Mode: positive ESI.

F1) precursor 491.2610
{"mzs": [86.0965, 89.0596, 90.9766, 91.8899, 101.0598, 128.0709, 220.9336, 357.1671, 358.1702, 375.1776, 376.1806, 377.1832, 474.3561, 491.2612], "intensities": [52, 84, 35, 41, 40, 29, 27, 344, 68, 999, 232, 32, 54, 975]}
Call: Main product ions: 375.1776 C19H28NaO6+, 357.1671 C19H26NaO5+. Ion C25H40NaO8+, likely [M+Na]+ of C25H40O8; structure open. (p = 0.95). Observed at 3.2 min.

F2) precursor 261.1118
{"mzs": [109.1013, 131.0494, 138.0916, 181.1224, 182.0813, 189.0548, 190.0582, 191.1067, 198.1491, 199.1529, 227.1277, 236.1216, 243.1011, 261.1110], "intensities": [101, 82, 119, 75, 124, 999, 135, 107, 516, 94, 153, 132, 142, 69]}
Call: Fragment formulas: 243.1011 C15H15O3+, 189.0548 C11H9O3+. Ion formula C15H17O4+; adduct and structure open. Likely class: Coumarins and derivatives. (p = 1.00). Observed at 3.2 min.

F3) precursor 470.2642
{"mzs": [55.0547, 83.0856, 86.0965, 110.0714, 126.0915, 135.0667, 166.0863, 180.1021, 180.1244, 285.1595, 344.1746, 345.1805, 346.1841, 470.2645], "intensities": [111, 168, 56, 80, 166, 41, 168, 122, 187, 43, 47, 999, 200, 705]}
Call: Ion formula C26H36N3O5+; adduct and structure open. May be an in-source fragment. (p = 0.91). Observed at 3.2 min.

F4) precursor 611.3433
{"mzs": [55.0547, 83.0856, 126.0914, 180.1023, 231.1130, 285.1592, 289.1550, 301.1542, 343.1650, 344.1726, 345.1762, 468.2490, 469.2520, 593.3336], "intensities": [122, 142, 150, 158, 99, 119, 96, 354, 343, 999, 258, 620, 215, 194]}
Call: Peaks explained: 468.2490 C26H34N3O5+, 301.1542 C17H21N2O3+. Ion C33H47N4O7+, likely [M+H]+ of C33H46N4O7; structure open. (p = 0.97). Observed at 3.3 min.

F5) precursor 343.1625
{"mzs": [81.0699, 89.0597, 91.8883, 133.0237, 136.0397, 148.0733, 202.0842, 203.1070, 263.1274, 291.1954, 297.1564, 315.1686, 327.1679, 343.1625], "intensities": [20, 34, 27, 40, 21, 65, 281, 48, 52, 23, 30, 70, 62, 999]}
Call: Fragments: 315.1686 C16H24N2NaO3+, 202.0842 C10H13NNaO2+. Ion formula C17H24N2NaO4+; adduct and structure open. (p = 0.90). Observed at 3.3 min.

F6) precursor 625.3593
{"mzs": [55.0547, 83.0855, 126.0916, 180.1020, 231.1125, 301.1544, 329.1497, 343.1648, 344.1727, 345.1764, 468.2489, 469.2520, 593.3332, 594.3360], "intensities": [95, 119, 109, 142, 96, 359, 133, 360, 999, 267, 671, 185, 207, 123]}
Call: Fragment formulas: 468.2489 C26H34N3O5+, 343.1648 C19H23N2O4+. Ion C34H49N4O7+, likely [M+H]+ of C34H48N4O7; structure open. Likely class: Tetrapyrroles and derivatives. (p = 0.96). Observed at 3.4 min.

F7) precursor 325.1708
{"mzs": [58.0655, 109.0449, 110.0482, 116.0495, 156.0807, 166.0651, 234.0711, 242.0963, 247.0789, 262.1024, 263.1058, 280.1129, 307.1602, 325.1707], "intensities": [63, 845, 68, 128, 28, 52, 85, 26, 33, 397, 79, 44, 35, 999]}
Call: [M+H]+, C20H21FN2O, CN(C)CCCC1(c2ccc(F)cc2)OCc2cc(C#N)ccc21, Citalopram [level 2]. Compound class: Benzenoids / Benzene and substituted derivatives. Observed at 3.4 min.

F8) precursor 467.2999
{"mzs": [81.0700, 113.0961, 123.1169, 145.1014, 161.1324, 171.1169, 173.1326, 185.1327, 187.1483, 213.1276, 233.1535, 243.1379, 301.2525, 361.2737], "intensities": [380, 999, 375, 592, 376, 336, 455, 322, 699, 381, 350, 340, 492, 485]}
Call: Fragment formulas: 361.2737 C23H37O3+, 301.2525 C21H33O+, 187.1483 C14H19+, 173.1326 C13H17+, 145.1014 C11H13+, 113.0961 C7H13O+. Ion formula C26H43O7+; adduct and structure open. (p = 0.92). Observed at 3.5 min.

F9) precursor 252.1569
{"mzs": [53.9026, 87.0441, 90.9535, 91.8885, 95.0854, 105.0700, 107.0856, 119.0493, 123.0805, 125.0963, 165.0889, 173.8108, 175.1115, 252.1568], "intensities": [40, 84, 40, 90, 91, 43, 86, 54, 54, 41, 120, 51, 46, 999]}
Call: Ion C12H23NNaO3+, likely [M+Na]+ of C12H23NO3; structure open. Likely class: Fatty Acyls. Another ion of the same compound would help confirm this. (p = 0.92). Observed at 3.6 min.

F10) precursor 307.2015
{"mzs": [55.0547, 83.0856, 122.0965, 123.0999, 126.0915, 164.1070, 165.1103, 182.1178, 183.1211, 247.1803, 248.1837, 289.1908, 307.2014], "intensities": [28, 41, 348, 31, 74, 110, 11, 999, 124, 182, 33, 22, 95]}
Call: Fragment formulas: 247.1803 C15H23N2O+, 182.1178 C10H16NO2+, 122.0965 C8H12N+. Best ion formula, uncertain: C17H27N2O3+. (p = 0.51). Observed at 3.6 min.

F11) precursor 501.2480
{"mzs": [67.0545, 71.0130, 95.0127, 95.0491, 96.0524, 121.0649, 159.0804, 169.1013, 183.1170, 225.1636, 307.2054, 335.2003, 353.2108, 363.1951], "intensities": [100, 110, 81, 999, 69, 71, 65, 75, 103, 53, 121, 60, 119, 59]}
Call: Fragments: 353.2108 C23H29O3+, 307.2054 C22H27O+, 95.0491 C6H7O+. Ion formula C28H37O8+; adduct and structure open. (p = 0.93). Observed at 3.9 min.

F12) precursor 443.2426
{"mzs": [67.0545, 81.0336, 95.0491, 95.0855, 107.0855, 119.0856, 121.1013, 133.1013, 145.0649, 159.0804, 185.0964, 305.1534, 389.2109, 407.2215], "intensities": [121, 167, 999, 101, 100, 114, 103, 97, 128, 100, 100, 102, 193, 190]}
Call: Fragments: 407.2215 C26H31O4+, 389.2109 C26H29O3+, 95.0491 C6H7O+. Ion formula C26H35O6+; adduct and structure open. (p = 1.00). Observed at 3.9 min.

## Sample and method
Organism or sample type: Homo sapiens
MS platform: Q Exactive
Clinical group: schizophrenia
Material: stool
Method: positive mode, Q Exactive
Project: Schizophrenia and aging study
